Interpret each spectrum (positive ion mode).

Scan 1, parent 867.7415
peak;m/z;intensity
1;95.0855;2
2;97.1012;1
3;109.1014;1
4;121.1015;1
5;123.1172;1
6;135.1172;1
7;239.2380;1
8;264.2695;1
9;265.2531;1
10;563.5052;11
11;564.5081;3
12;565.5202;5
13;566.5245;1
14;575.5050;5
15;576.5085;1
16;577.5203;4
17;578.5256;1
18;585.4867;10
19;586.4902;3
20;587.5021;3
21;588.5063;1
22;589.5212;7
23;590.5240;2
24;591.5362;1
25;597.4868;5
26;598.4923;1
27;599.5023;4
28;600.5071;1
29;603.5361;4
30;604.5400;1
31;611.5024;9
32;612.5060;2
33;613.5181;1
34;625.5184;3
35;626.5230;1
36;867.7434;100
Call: Ion C54H100NaO6+, likely [M+Na]+ of C54H100O6; structure open. Class: Glycerolipids. RT = 1684 s.
Assigned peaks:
867.7434 C54H100NaO6+ precursor
625.5184 C39H70NaO4+
611.5024 C38H68NaO4+
597.4868 C37H66NaO4+
589.5212 C38H69O4+
575.5050 C37H67O4+
563.5052 C36H67O4+
265.2531 C18H33O+
239.2380 C16H31O+
135.1172 C10H15+
123.1172 C9H15+
121.1015 C9H13+
109.1014 C8H13+
97.1012 C7H13+
95.0855 C7H11+

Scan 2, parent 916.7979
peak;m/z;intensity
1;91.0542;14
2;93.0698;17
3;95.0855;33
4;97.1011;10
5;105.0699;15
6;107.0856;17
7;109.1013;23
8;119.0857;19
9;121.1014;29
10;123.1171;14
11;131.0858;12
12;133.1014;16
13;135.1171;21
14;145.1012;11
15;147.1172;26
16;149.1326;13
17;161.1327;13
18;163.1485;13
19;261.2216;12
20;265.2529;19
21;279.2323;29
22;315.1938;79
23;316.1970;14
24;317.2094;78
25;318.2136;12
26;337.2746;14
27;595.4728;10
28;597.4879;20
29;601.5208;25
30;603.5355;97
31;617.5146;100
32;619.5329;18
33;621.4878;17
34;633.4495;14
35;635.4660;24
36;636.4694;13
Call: Ion formula C57H106NO7+; adduct and structure open. Class: Glycerolipids. RT = 1556 s.
Assigned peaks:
619.5329 C39H71O5+
617.5146 C39H69O5+
603.5355 C39H71O4+
601.5208 C39H69O4+
337.2746 C21H37O3+
279.2323 C18H31O2+
265.2529 C18H33O+
261.2216 C18H29O+
163.1485 C12H19+
161.1327 C12H17+
149.1326 C11H17+
147.1172 C11H15+
145.1012 C11H13+
135.1171 C10H15+
133.1014 C10H13+
131.0858 C10H11+
123.1171 C9H15+
121.1014 C9H13+
119.0857 C9H11+
109.1013 C8H13+
107.0856 C8H11+
105.0699 C8H9+
97.1011 C7H13+
95.0855 C7H11+
93.0698 C7H9+
91.0542 C7H7+

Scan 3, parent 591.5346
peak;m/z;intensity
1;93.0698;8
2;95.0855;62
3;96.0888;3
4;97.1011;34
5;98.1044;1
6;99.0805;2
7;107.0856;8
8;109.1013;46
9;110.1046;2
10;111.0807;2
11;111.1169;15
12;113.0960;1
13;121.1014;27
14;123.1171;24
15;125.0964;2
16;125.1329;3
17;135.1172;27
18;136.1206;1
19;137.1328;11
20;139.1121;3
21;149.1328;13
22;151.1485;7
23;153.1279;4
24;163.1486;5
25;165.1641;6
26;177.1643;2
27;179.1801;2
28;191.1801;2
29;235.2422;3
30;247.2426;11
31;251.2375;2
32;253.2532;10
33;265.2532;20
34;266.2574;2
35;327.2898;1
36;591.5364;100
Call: Ion C38H71O4+, likely [M+H-H2O]+ of C38H72O5; structure open. Class: Glycerolipids. RT = 1709 s.
Assigned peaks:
591.5364 C38H71O4+ precursor
265.2532 C18H33O+
253.2532 C17H33O+
247.2426 C18H31+
235.2422 C17H31+
165.1641 C12H21+
163.1486 C12H19+
153.1279 C10H17O+
151.1485 C11H19+
149.1328 C11H17+
139.1121 C9H15O+
137.1328 C10H17+
135.1172 C10H15+
125.1329 C9H17+
123.1171 C9H15+
121.1014 C9H13+
111.1169 C8H15+
109.1013 C8H13+
107.0856 C8H11+
97.1011 C7H13+
95.0855 C7H11+
93.0698 C7H9+

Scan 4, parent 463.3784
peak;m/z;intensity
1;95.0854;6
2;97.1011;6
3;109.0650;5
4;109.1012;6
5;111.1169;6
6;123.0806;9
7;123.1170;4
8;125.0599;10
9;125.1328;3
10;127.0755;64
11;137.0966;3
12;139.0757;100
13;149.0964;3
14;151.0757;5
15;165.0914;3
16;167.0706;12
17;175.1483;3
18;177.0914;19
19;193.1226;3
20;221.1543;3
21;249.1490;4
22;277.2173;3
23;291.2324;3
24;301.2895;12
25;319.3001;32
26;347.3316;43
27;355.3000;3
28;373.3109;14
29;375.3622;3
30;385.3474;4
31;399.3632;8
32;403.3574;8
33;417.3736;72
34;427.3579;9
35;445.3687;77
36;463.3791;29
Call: Ion formula C29H51O4+; adduct and structure open. RT = 734 s.
Assigned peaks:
463.3791 C29H51O4+ precursor
445.3687 C29H49O3+ loss of H2O
427.3579 C29H47O2+ loss of 2 H2O
417.3736 C28H49O2+ loss of CH2O2
403.3574 C27H47O2+ loss of C2H4O2
399.3632 C28H47O+ loss of CH2O2 + H2O
373.3109 C25H41O2+ loss of C4H10O2
347.3316 C24H43O+
319.3001 C22H39O+
301.2895 C22H37+
177.0914 C11H13O2+
167.0706 C9H11O3+
151.0757 C9H11O2+
139.0757 C8H11O2+
127.0755 C7H11O2+
125.0599 C7H9O2+
123.0806 C8H11O+
111.1169 C8H15+
109.1012 C8H13+
109.0650 C7H9O+
97.1011 C7H13+
95.0854 C7H11+

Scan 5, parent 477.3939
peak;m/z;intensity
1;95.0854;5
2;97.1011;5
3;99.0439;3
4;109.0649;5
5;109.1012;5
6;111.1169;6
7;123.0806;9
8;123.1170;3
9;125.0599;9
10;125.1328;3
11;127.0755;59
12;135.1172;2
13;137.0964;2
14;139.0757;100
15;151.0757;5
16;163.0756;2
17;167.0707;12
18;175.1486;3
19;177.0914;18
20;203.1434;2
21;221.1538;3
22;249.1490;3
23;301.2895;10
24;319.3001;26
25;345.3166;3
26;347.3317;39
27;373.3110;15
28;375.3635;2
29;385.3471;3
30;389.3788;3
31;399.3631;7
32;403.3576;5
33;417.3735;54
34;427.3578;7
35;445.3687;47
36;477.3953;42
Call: Ion formula C30H53O4+; adduct and structure open. RT = 687 s.
Assigned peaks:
477.3953 C30H53O4+ precursor
445.3687 C29H49O3+ loss of CH4O
427.3578 C29H47O2+ loss of CH6O2
417.3735 C28H49O2+ loss of C2H4O2
403.3576 C27H47O2+ loss of C3H6O2
399.3631 C28H47O+ loss of C2H6O3
373.3110 C25H41O2+
347.3317 C24H43O+
319.3001 C22H39O+
301.2895 C22H37+
177.0914 C11H13O2+
167.0707 C9H11O3+
151.0757 C9H11O2+
139.0757 C8H11O2+
127.0755 C7H11O2+
125.0599 C7H9O2+
123.0806 C8H11O+
111.1169 C8H15+
109.1012 C8H13+
109.0649 C7H9O+
97.1011 C7H13+
95.0854 C7H11+

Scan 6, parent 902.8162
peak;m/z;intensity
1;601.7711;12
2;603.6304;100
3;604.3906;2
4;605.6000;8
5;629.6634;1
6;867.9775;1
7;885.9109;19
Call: Ion formula C57H108NO6+; adduct and structure open. RT = 1696 s

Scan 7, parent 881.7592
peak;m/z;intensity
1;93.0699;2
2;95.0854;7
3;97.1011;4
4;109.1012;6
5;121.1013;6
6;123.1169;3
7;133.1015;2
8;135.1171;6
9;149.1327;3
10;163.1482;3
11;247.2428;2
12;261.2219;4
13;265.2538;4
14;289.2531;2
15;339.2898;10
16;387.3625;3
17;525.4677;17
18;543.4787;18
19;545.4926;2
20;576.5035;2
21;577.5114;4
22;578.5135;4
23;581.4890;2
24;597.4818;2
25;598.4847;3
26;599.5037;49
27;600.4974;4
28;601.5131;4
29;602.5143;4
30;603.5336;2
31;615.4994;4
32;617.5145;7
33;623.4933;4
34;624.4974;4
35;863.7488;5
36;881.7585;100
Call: Ion C57H101O6+, likely [M+H]+ of C57H100O6; structure open. Class: Glycerolipids. RT = 1643 s.
Assigned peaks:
881.7585 C57H101O6+ precursor
863.7488 C57H99O5+ loss of H2O
617.5145 C39H69O5+
615.4994 C39H67O5+
603.5336 C39H71O4+
599.5037 C39H67O4+
543.4787 C36H63O3+
525.4677 C36H61O2+
387.3625 C27H47O+
339.2898 C21H39O3+
265.2538 C18H33O+
261.2219 C18H29O+
247.2428 C18H31+
163.1482 C12H19+
149.1327 C11H17+
135.1171 C10H15+
133.1015 C10H13+
123.1169 C9H15+
121.1013 C9H13+
109.1012 C8H13+
97.1011 C7H13+
95.0854 C7H11+
93.0699 C7H9+

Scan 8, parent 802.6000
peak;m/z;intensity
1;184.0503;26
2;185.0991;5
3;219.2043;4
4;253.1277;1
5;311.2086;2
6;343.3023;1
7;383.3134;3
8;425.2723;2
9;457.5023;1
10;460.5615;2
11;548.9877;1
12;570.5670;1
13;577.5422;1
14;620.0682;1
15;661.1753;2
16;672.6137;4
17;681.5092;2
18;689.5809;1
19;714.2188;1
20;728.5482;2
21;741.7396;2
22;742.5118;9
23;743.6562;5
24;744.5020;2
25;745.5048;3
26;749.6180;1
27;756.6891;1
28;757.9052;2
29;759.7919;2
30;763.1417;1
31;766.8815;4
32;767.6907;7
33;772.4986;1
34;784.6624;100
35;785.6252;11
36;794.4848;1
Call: Not annotated. RT = 891 s

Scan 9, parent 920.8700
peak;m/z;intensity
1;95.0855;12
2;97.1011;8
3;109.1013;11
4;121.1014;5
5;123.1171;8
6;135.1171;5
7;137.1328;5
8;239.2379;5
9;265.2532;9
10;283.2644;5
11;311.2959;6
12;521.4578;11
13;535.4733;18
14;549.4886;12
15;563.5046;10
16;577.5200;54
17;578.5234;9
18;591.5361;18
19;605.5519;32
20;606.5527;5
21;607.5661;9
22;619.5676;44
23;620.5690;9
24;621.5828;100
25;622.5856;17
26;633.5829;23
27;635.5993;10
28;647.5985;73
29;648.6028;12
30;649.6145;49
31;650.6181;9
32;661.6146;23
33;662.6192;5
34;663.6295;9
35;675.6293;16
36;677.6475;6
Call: Ion C58H114NO6+, likely [M+NH4]+ of C58H110O6; structure open. RT = 1797 s.
Assigned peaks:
677.6475 C44H85O4+
675.6293 C44H83O4+
663.6295 C43H83O4+
661.6146 C43H81O4+
649.6145 C42H81O4+
647.5985 C42H79O4+
635.5993 C41H79O4+
633.5829 C41H77O4+
621.5828 C40H77O4+
619.5676 C40H75O4+
607.5661 C39H75O4+
605.5519 C39H73O4+
591.5361 C38H71O4+
577.5200 C37H69O4+
563.5046 C36H67O4+
549.4886 C35H65O4+
535.4733 C34H63O4+
521.4578 C33H61O4+
311.2959 C20H39O2+
283.2644 C18H35O2+
265.2532 C18H33O+
239.2379 C16H31O+
137.1328 C10H17+
135.1171 C10H15+
123.1171 C9H15+
121.1014 C9H13+
109.1013 C8H13+
97.1011 C7H13+
95.0855 C7H11+

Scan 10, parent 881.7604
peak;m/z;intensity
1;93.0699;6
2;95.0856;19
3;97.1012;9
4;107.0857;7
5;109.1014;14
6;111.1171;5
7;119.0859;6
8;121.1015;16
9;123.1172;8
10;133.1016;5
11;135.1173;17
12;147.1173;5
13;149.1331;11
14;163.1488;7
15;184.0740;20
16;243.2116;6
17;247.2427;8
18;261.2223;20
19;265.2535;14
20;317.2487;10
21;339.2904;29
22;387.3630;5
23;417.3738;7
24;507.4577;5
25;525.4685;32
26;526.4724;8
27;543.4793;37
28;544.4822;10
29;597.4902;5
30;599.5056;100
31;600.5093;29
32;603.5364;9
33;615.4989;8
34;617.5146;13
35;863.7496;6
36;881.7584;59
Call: Ion C57H101O6+, likely [M+H]+ of C57H100O6; structure open. Class: Glycerolipids. RT = 1524 s.
Assigned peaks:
881.7584 C57H101O6+ precursor
863.7496 C57H99O5+ loss of H2O
617.5146 C39H69O5+
615.4989 C39H67O5+
603.5364 C39H71O4+
599.5056 C39H67O4+
597.4902 C39H65O4+
543.4793 C36H63O3+
525.4685 C36H61O2+
507.4577 C36H59O+
417.3738 C28H49O2+
387.3630 C27H47O+
339.2904 C21H39O3+
317.2487 C21H33O2+
265.2535 C18H33O+
261.2223 C18H29O+
247.2427 C18H31+
243.2116 C18H27+
184.0740 C9H12O4+•
163.1488 C12H19+
149.1331 C11H17+
147.1173 C11H15+
135.1173 C10H15+
133.1016 C10H13+
123.1172 C9H15+
121.1015 C9H13+
119.0859 C9H11+
111.1171 C8H15+
109.1014 C8H13+
107.0857 C8H11+
97.1012 C7H13+
95.0856 C7H11+
93.0699 C7H9+

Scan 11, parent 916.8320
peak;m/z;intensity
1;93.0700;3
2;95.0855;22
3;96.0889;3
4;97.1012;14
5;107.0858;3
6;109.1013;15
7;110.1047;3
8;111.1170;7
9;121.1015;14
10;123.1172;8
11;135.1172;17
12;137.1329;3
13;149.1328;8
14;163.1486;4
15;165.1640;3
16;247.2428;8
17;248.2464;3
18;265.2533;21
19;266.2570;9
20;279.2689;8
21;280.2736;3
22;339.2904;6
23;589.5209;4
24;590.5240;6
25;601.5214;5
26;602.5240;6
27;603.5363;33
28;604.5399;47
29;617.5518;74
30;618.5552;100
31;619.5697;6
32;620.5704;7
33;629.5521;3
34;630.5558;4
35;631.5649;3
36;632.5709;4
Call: Lipid: TG 55:3 (C58H106O6, [M+NH4]+). Only the total of carbons and double bonds is known. RT = 1706 s.
Assigned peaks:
619.5697 C40H75O4+
617.5518 C40H73O4+
604.5399 C39H72O4+•
603.5363 C39H71O4+
601.5214 C39H69O4+
589.5209 C38H69O4+
339.2904 C21H39O3+
279.2689 C19H35O+
265.2533 C18H33O+
247.2428 C18H31+
149.1328 C11H17+
135.1172 C10H15+
123.1172 C9H15+
121.1015 C9H13+
111.1170 C8H15+
109.1013 C8H13+
97.1012 C7H13+
95.0855 C7H11+

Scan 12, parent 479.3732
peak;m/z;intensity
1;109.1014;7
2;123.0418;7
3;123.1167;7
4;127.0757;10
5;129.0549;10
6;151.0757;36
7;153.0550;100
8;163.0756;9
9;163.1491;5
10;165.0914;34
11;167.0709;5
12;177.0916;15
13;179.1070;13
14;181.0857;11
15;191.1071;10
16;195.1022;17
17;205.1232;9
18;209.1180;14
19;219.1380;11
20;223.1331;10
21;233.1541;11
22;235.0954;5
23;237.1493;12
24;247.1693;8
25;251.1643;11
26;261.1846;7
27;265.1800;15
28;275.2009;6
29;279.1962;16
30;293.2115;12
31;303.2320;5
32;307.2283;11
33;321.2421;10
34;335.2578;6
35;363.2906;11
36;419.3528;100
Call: Ion C29H51O5+, likely [M+H]+ of C29H50O5; structure open. RT = 714 s.
Assigned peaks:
419.3528 C27H47O3+ loss of C2H4O2
363.2906 C23H39O3+
335.2578 C21H35O3+
321.2421 C20H33O3+
307.2283 C19H31O3+
303.2320 C20H31O2+
293.2115 C18H29O3+
279.1962 C17H27O3+
275.2009 C18H27O2+
265.1800 C16H25O3+
261.1846 C17H25O2+
251.1643 C15H23O3+
247.1693 C16H23O2+
237.1493 C14H21O3+
235.0954 C13H15O4+
233.1541 C15H21O2+
223.1331 C13H19O3+
219.1380 C14H19O2+
209.1180 C12H17O3+
205.1232 C13H17O2+
195.1022 C11H15O3+
191.1071 C12H15O2+
181.0857 C10H13O3+
179.1070 C11H15O2+
177.0916 C11H13O2+
167.0709 C9H11O3+
165.0914 C10H13O2+
163.1491 C12H19+
163.0756 C10H11O2+
153.0550 C8H9O3+
151.0757 C9H11O2+
129.0549 C6H9O3+
127.0757 C7H11O2+
123.1167 C9H15+
109.1014 C8H13+

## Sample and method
Organism: Homo sapiens
Acquired on: LTQ Velos ETD
Study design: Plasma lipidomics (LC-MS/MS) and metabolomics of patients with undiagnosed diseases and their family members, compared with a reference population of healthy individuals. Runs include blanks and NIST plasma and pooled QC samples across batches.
Preparation in this study: Plasma extracted with MPLEx (chloroform/methanol 2:1); lipids analysed by UPLC CSH column, ESI positive mode, Velos-ETD Orbitrap with HCD/CID fragmentation.
Material: blood plasma
Method: LC-MS/MS lipidomics, positive mode
Study: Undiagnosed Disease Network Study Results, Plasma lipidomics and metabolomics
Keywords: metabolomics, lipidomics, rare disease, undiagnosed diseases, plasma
